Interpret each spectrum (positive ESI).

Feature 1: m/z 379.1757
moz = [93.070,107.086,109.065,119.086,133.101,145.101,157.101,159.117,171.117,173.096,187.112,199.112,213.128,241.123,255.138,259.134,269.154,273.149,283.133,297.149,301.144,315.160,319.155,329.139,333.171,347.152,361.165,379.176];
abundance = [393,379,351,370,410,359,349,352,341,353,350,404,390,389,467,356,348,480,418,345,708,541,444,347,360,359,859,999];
Likely formula C20H26O7 ([M+H]+, ion C20H27O7+). Confidence 0.94. Eluted at 422 s.

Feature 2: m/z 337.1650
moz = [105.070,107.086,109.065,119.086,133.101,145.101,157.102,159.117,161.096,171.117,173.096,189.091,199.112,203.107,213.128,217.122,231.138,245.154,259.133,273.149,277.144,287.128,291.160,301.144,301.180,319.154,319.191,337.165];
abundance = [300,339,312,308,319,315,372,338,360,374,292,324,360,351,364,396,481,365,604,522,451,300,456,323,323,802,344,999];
Peaks explained: 319.154 C18H23O5+, 291.160 C17H23O4+, 277.144 C16H21O4+, 273.149 C17H21O3+, 259.133 C16H19O3+, 231.138 C15H19O2+. Likely formula C18H24O6 ([M+H]+, ion C18H25O6+). Confidence 0.90. Eluted at 423 s.

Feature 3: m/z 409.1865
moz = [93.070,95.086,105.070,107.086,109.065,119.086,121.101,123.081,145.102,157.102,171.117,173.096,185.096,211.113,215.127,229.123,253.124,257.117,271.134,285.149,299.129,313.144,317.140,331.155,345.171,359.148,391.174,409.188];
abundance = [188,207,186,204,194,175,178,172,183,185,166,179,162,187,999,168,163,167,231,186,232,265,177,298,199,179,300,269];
Assigned ions: 331.155 C19H23O5+, 313.144 C19H21O4+, 299.129 C18H19O4+, 215.127 C11H19O4+. Likely formula C21H28O8 ([M+H]+, ion C21H29O8+). Confidence 0.91. Eluted at 424 s.

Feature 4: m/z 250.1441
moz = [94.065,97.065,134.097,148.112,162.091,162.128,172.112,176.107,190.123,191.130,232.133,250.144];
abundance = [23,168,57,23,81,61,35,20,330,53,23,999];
Assigned ions: 190.123 C12H16NO+, 162.091 C10H12NO+, 97.065 C6H9O+. The ion is C14H20NO3+. Confidence 1.00. Eluted at 426 s.

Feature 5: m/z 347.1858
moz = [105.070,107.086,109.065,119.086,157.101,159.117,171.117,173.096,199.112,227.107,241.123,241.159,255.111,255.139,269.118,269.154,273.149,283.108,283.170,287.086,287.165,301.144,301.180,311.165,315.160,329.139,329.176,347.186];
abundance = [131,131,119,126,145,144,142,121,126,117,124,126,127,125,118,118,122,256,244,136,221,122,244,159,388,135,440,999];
Fragment formulas: 329.176 C20H25O4+, 315.160 C19H23O4+, 311.165 C20H23O3+, 301.180 C19H25O3+, 287.165 C18H23O3+, 283.170 C19H23O2+. The ion is C20H27O5+. Confidence 1.00. Eluted at 429 s.

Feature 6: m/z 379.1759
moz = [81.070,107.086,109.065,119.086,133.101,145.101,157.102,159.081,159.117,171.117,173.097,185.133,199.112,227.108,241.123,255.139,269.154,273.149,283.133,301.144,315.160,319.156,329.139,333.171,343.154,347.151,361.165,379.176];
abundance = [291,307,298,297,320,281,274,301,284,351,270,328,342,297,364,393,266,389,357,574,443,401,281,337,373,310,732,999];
Fragments: 361.165 C20H25O6+, 301.144 C18H21O4+. Likely formula C20H26O7 ([M+H]+, ion C20H27O7+). Confidence 0.83. Eluted at 431 s.
Structure candidates for C20H26O7 [M+H]+, most likely first: COC(=O)CC1OC(=O)C=C2C3(C)CCCC(C)(C(C)=O)C3C(O)C3OC213 (19%); COC(=O)C1C2C3(CC(O)C(O)C2(C)C(=O)O3)C2CCC3(C)CC12CC3=O (4%); not listed (77%)

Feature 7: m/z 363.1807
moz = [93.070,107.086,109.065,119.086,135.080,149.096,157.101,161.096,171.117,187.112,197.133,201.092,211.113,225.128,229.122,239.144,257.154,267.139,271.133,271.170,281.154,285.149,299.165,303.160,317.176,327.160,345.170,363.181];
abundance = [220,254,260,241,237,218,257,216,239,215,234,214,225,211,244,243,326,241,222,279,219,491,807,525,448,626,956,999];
Fragments: 345.170 C20H25O5+, 327.160 C20H23O4+, 299.165 C19H23O3+. Likely formula C20H26O6 ([M+H]+, ion C20H27O6+). Confidence 0.93. Eluted at 431 s.

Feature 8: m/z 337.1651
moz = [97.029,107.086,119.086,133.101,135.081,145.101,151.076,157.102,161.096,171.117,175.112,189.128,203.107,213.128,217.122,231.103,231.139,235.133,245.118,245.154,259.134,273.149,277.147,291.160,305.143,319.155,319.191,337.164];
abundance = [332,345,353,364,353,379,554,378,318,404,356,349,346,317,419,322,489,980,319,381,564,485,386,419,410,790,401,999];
Fragment formulas: 319.155 C18H23O5+, 235.133 C14H19O3+. The ion is C18H25O6+. Confidence 1.00. Eluted at 433 s.

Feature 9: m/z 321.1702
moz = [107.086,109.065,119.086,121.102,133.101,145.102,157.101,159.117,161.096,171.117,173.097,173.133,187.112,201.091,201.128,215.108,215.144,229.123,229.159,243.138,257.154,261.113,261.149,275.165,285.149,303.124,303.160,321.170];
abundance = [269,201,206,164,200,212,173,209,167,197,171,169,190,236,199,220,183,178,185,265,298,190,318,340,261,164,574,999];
Fragments: 303.160 C18H23O4+, 275.165 C17H23O3+. The ion is C18H25O5+. Confidence 1.00. Eluted at 433 s.

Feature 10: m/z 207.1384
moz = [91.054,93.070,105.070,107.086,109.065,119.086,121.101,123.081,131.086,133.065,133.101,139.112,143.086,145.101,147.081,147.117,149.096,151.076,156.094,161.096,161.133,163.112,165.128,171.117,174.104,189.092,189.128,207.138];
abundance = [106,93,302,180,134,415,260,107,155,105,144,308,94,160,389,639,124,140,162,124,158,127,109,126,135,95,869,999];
Assigned ions: 189.128 C13H17O+, 147.117 C11H15+. The ion is C13H19O2+. Confidence 1.00. Eluted at 434 s.

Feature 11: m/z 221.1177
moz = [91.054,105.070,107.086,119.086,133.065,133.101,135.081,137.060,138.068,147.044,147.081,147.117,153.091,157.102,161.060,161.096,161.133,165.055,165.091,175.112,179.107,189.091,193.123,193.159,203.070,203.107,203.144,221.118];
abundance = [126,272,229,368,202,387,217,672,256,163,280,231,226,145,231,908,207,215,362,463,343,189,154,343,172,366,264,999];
Fragment formulas: 175.112 C12H15O+, 161.096 C11H13O+, 137.060 C8H9O2+. The ion is C13H17O3+. Confidence 1.00. Eluted at 436 s.

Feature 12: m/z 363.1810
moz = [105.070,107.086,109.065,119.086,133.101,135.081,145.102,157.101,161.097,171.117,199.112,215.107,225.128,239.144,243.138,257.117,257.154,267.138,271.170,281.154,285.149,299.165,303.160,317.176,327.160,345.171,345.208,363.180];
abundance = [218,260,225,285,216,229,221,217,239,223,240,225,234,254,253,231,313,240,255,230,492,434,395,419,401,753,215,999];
Fragment formulas: 345.171 C20H25O5+, 285.149 C18H21O3+. Likely formula C20H26O6 ([M+H]+, ion C20H27O6+). Confidence 0.72. Eluted at 437 s.

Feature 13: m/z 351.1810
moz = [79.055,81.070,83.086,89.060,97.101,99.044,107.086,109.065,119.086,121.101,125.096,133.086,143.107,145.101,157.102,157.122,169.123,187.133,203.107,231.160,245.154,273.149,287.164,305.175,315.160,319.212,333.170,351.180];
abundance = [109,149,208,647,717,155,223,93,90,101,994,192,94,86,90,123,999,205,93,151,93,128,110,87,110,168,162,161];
Fragments: 169.123 C10H17O2+, 125.096 C8H13O+, 97.101 C7H13+. The ion is C19H27O6+. Confidence 0.98. Eluted at 438 s.

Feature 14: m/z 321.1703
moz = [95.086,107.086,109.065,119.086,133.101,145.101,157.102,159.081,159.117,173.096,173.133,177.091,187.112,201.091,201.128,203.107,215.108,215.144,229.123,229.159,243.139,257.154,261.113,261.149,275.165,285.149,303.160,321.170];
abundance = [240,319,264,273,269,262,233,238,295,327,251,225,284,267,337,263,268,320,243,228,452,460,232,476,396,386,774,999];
Fragment formulas: 303.160 C18H23O4+, 261.149 C16H21O3+, 257.154 C17H21O2+. The ion is C18H25O5+. Confidence 1.00. Eluted at 440 s.

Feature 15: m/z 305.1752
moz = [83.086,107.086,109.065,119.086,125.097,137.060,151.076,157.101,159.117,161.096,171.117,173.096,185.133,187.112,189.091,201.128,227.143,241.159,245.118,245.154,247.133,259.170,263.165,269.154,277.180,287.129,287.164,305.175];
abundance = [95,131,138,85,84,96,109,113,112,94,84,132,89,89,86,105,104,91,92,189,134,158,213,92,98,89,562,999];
Assigned ions: 287.164 C18H23O3+, 259.170 C17H23O2+, 245.154 C16H21O2+. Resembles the [M+H]+ spectrum of parthenolide (C=C1C(=O)OC2C1CCC(C)=CCCC1(C)OC21, m/z 249.1485); the precursor differs by +C3H4O. That gives C18H24O4 ([M+H]+). The scaffold is a hypothesis. Eluted at 440 s.

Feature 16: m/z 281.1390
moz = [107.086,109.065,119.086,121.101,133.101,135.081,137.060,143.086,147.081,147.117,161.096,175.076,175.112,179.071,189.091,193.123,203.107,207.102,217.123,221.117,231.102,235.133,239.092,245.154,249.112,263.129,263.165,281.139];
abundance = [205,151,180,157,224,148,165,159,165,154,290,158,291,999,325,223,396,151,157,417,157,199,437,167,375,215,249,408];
Peaks explained: 239.092 C12H15O5+, 221.117 C13H17O3+, 203.107 C13H15O2+, 179.071 C10H11O3+. Likely formula C15H20O5 ([M+H]+, ion C15H21O5+). Confidence 0.85. Eluted at 441 s.

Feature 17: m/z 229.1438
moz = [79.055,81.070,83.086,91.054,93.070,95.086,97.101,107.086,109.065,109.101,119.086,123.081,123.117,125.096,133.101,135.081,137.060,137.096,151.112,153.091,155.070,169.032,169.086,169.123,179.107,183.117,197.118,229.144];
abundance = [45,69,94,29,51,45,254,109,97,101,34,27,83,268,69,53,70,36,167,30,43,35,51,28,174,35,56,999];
The ion is C12H21O4+. Confidence 1.00. Eluted at 443 s.

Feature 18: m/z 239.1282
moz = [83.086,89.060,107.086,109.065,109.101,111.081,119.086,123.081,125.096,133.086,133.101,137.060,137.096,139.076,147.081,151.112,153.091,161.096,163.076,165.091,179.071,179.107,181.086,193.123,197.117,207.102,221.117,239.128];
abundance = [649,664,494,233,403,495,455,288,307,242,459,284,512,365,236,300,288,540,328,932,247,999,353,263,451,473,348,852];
Main product ions: 179.107 C11H15O2+, 165.091 C10H13O2+, 89.060 C4H9O2+, 83.086 C6H11+. Likely formula C13H18O4 ([M+H]+, ion C13H19O4+). Class: Benzene and substituted derivatives. Confidence 0.94. Eluted at 443 s.

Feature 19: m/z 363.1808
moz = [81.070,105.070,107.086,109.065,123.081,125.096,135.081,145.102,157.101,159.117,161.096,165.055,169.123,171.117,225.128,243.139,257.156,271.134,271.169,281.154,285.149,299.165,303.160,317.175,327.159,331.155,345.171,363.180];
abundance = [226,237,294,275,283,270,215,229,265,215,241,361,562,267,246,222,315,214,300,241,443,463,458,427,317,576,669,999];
Main product ions: 345.171 C20H25O5+, 331.155 C19H23O5+, 303.160 C18H23O4+, 299.165 C19H23O3+, 285.149 C18H21O3+, 169.123 C10H17O2+. Likely formula C20H26O6 ([M+H]+, ion C20H27O6+). Confidence 0.83. Eluted at 444 s.

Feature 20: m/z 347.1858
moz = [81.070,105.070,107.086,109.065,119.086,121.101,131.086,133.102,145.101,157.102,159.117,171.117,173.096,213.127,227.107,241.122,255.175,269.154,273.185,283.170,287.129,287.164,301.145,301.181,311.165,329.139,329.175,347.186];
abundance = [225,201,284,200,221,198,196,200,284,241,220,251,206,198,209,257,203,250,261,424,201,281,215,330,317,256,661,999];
Main product ions: 329.175 C20H25O4+, 311.165 C20H23O3+, 301.181 C19H25O3+, 283.170 C19H23O2+. The ion is C20H27O5+. Confidence 1.00. Eluted at 445 s.

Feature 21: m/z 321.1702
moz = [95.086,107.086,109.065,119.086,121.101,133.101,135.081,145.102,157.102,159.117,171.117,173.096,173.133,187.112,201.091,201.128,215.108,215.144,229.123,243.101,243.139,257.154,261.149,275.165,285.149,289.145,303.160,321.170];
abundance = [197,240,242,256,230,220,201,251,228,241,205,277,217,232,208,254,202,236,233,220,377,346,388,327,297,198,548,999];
Main product ions: 303.160 C18H23O4+, 261.149 C16H21O3+, 257.154 C17H21O2+, 243.139 C16H19O2+. Likely formula C18H24O5 ([M+H]+, ion C18H25O5+). Confidence 0.88. Eluted at 446 s.

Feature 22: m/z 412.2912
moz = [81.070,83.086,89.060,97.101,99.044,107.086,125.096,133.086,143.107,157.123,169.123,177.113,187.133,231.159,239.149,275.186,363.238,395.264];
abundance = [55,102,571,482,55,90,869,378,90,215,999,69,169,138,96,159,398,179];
Fragments: 363.238 C18H35O7+, 169.123 C10H17O2+, 133.086 C6H13O3+, 125.096 C8H13O+, 97.101 C7H13+, 89.060 C4H9O2+. Likely formula C19H38O8 ([M+NH4]+, ion C19H42NO8+). Class: Fatty Acyls. Confidence 1.00. Eluted at 446 s.

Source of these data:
Source given for the study: environmental samples
Instrument: Q Exactive
Material: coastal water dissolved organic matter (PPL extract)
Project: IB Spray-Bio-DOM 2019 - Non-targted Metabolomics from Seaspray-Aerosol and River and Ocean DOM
